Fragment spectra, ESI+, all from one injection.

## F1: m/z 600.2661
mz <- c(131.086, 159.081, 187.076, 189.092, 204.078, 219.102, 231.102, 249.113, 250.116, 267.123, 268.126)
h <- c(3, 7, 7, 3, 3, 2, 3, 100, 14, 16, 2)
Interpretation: Level 2: Lyoniresinol 9'-glucoside | C28H38O13 | [M+NH4]+ | COc1cc(C2c3c(cc(OC)c(O)c3OC)CC(CO)C2COC2OC(CO)C(O)C(O)C2O)cc(OC)c1O Could also be COc1cc(C2c3cc(OC)c(OC4OC(CO)C(O)C(O)C4O)c(OC)c3CC(CO)C2CO)cc(OC)c1O. Compound class: Lignan glycosides. tR 421 s.
Annotated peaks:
131.086 C10H11+
159.081 C11H11O+
187.076 C12H11O2+
189.092 C12H13O2+
219.102 C13H15O3+
231.102 C14H15O3+
249.113 C14H17O4+
267.123 C14H19O5+

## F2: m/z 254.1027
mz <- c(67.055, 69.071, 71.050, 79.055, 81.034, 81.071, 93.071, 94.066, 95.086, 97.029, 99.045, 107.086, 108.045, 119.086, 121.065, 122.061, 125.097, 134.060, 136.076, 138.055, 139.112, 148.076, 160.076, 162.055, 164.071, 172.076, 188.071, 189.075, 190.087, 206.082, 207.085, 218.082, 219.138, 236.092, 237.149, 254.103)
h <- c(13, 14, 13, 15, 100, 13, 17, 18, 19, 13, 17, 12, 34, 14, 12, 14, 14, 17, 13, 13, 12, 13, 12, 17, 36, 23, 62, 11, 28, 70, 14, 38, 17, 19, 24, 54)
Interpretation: Composition C12H16NO5+; not identified further. Confidence 0.99. tR 422 s.
Annotated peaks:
67.055 C5H7+
69.071 C5H9+
71.050 C4H7O+
79.055 C6H7+
81.034 C5H5O+
81.071 C6H9+
93.071 C7H9+
94.066 C6H8N+
95.086 C7H11+
97.029 C5H5O2+
99.045 C5H7O2+
107.086 C8H11+
108.045 C6H6NO+
119.086 C9H11+
121.065 C8H9O+
122.061 C7H8NO+
125.097 C8H13O+
134.060 C8H8NO+
136.076 C8H10NO+
138.055 C7H8NO2+
139.112 C9H15O+
148.076 C9H10NO+
160.076 C10H10NO+
162.055 C9H8NO2+
164.071 C9H10NO2+
172.076 C11H10NO+
188.071 C11H10NO2+
190.087 C11H12NO2+
206.082 C11H12NO3+
218.082 C12H12NO3+
254.103 precursor

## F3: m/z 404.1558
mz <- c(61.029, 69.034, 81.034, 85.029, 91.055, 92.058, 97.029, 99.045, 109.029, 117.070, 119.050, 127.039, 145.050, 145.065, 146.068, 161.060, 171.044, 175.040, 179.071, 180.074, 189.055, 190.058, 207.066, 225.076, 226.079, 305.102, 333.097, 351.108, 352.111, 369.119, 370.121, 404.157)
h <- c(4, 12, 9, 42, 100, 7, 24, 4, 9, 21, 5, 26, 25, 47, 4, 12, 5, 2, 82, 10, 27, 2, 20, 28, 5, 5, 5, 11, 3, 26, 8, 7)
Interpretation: Likely formula C17H22O10 ([M+NH4]+, ion C17H26NO10+). Confidence 0.99. tR 423 s.
Annotated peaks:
61.029 C2H5O2+
69.034 C4H5O+
81.034 C5H5O+
85.029 C4H5O2+
91.055 C7H7+
97.029 C5H5O2+
109.029 C6H5O2+
117.070 C9H9+
119.050 C8H7O+
127.039 C6H7O3+
145.050 C6H9O4+
145.065 C10H9O+
161.060 C10H9O2+
171.044 C11H7O2+
179.071 C10H11O3+
189.055 C11H9O3+
207.066 C11H11O4+
225.076 C11H13O5+
369.119 C17H21O9+
404.157 precursor

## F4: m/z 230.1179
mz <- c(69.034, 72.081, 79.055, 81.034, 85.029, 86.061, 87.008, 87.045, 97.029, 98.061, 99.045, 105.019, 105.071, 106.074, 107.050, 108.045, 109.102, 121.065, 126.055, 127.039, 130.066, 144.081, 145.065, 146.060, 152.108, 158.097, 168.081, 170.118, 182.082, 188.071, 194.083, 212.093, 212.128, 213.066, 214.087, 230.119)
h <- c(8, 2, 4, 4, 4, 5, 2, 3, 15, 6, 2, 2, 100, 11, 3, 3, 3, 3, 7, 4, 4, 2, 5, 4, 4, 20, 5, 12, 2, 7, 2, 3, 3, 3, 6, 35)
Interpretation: Composition C14H16NO2+; not identified further. Confidence 0.97. tR 425 s.
Annotated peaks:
69.034 C4H5O+
81.034 C5H5O+
86.061 C4H8NO+
97.029 C5H5O2+
98.061 C5H8NO+
105.071 C8H9+
126.055 C6H8NO2+
145.065 C10H9O+
158.097 C11H12N+
168.081 C12H10N+
188.071 C11H10NO2+
214.087 C13H12NO2+
230.119 precursor

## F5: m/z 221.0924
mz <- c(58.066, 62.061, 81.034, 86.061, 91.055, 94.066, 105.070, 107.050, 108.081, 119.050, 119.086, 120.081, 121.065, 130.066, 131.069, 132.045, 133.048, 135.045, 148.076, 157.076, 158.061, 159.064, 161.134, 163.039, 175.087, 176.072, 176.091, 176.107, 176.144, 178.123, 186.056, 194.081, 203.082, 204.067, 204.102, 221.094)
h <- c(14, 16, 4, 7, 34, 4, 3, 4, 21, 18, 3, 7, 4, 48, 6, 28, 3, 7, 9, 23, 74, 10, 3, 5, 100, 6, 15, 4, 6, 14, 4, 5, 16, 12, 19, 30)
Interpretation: Composition C11H13N2O3+; not identified further. Confidence 1.00. tR 425 s.
Annotated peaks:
58.066 C3H8N+
62.061 C2H8NO+
86.061 C4H8NO+
91.055 C7H7+
107.050 C7H7O+
108.081 C7H10N+
119.050 C8H7O+
120.081 C8H10N+
130.066 C9H8N+
132.045 C8H6NO+
135.045 C8H7O2+
148.076 C9H10NO+
157.076 C10H9N2+
158.061 C10H8NO+
163.039 C9H7O3+
175.087 C10H11N2O+
176.072 C10H10NO2+
186.056 C11H8NO2+
203.082 C11H11N2O2+
204.067 C11H10NO3+
221.094 precursor

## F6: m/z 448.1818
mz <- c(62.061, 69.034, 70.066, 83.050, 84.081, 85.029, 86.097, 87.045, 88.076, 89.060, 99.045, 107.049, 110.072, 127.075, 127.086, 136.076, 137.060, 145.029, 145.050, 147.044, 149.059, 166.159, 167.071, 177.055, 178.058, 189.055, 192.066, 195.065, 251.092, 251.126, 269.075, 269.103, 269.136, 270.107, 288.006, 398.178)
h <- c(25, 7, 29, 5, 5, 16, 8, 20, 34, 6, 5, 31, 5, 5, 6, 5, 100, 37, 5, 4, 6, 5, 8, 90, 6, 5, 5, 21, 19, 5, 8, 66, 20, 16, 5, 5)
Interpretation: Composition C19H30NO11+; not identified further. Confidence 0.97. tR 426 s.
Annotated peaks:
69.034 C4H5O+
83.050 C5H7O+
85.029 C4H5O2+
87.045 C4H7O2+
89.060 C4H9O2+
99.045 C5H7O2+
107.049 C7H7O+
127.075 C7H11O2+
137.060 C8H9O2+
145.029 C9H5O2+
145.050 C6H9O4+
147.044 C9H7O2+
166.159 C11H20N+
167.071 C9H11O3+
177.055 C10H9O3+
189.055 C11H9O3+
192.066 C10H10NO3+
195.065 C10H11O4+
251.092 C13H15O5+
269.103 C13H17O6+

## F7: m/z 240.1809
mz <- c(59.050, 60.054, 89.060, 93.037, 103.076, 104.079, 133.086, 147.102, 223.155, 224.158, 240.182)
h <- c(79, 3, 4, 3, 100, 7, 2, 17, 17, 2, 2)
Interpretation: Tetraglyme, COCCOCCOCCOCCOC; C10H22O5, [M+NH4]+. No standard was run. Class: Organooxygen compounds. Confidence 0.99. tR 426 s.
Annotated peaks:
59.050 C3H7O+
103.076 C5H11O2+
147.102 C7H15O3+
223.155 C10H23O5+
240.182 precursor
Structure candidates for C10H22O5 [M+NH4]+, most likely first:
Tetraglyme, COCCOCCOCCOCCOC (0.99)
other (0.01)

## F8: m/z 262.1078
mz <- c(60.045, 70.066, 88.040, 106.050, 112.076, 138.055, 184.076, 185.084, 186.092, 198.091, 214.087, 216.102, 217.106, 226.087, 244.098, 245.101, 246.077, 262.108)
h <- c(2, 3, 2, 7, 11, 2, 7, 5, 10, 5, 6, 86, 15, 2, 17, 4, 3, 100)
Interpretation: Likely formula C14H15NO4 ([M+H]+, ion C14H16NO4+). Confidence 0.85. tR 427 s.
Annotated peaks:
106.050 C3H8NO3+
112.076 C6H10NO+
184.076 C12H10NO+
186.092 C12H12NO+
198.091 C13H12NO+
214.087 C13H12NO2+
216.102 C13H14NO2+
244.098 C14H14NO3+
262.108 precursor

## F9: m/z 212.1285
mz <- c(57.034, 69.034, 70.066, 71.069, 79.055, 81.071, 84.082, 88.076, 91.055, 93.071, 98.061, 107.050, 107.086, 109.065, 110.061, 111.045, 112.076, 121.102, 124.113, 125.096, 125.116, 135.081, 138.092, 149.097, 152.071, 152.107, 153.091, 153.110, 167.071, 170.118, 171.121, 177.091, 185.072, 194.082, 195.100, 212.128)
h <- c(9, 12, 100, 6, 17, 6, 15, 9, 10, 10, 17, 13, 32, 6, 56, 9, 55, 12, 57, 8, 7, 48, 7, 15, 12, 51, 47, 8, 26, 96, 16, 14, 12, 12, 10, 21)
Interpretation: Composition C11H18NO3+; not identified further. Possibly formed in the source. Confidence 0.99. tR 427 s.
Annotated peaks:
57.034 C3H5O+
69.034 C4H5O+
70.066 C4H8N+
79.055 C6H7+
81.071 C6H9+
84.082 C5H10N+
88.076 C4H10NO+
91.055 C7H7+
93.071 C7H9+
98.061 C5H8NO+
107.050 C7H7O+
107.086 C8H11+
109.065 C7H9O+
110.061 C6H8NO+
111.045 C6H7O2+
112.076 C6H10NO+
121.102 C9H13+
124.113 C8H14N+
125.096 C8H13O+
135.081 C9H11O+
138.092 C8H12NO+
149.097 C10H13O+
152.071 C8H10NO2+
152.107 C9H14NO+
153.091 C9H13O2+
167.071 C9H11O3+
170.118 C9H16NO2+
177.091 C11H13O2+
212.128 precursor

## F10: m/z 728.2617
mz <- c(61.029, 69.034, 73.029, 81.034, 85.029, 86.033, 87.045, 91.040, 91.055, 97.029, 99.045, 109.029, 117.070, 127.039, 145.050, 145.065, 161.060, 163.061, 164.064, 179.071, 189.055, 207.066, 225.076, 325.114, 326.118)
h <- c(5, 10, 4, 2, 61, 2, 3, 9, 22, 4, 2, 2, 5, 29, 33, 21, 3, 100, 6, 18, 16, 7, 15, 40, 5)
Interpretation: Likely formula C29H42O20 ([M+NH4]+, ion C29H46NO20+). Class: Organooxygen compounds. Confidence 0.97. tR 427 s.
Annotated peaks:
61.029 C2H5O2+
69.034 C4H5O+
73.029 C3H5O2+
85.029 C4H5O2+
91.040 C3H7O3+
91.055 C7H7+
97.029 C5H5O2+
117.070 C9H9+
127.039 C6H7O3+
145.050 C6H9O4+
145.065 C10H9O+
163.061 C6H11O5+
179.071 C10H11O3+
189.055 C11H9O3+
207.066 C11H11O4+
225.076 C11H13O5+
325.114 C12H21O10+

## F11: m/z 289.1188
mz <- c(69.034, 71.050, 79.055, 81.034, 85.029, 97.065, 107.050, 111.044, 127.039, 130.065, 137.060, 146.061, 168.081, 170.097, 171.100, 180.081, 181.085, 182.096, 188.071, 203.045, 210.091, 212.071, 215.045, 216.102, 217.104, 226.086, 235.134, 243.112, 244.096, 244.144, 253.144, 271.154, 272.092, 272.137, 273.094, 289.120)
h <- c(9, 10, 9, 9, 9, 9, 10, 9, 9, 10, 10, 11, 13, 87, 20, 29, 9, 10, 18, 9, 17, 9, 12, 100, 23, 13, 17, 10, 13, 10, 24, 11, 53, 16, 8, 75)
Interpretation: Likely formula C15H16N2O4 ([M+H]+, ion C15H17N2O4+). Confidence 0.98. tR 427 s.
Annotated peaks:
69.034 C4H5O+
71.050 C4H7O+
79.055 C6H7+
81.034 C5H5O+
85.029 C4H5O2+
97.065 C6H9O+
107.050 C7H7O+
111.044 C6H7O2+
127.039 C6H7O3+
130.065 C9H8N+
137.060 C8H9O2+
146.061 C9H8NO+
168.081 C12H10N+
170.097 C12H12N+
180.081 C13H10N+
188.071 C11H10NO2+
212.071 C13H10NO2+
216.102 C13H14NO2+
272.092 C15H14NO4+
289.120 precursor
Structure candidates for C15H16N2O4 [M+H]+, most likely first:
O=C(O)CCC1NC(C(=O)O)Cc2c1[nH]c1ccccc21 (0.18)
O=C(O)CCC1(C(=O)O)NCCc2c1[nH]c1ccccc21 (0.03)
other (0.79)

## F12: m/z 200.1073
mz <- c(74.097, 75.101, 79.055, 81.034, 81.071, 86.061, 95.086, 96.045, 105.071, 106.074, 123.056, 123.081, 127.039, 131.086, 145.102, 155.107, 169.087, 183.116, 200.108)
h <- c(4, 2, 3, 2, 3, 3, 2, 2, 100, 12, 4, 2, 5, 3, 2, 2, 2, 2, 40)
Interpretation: Composition C13H14NO+; not identified further. Confidence 0.96. tR 428 s.
Annotated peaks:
105.071 C8H9+
200.108 precursor

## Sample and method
Source: Cyrtopodium glutiniferum
Mass spectrometer: Q Exactive Plus
Preparation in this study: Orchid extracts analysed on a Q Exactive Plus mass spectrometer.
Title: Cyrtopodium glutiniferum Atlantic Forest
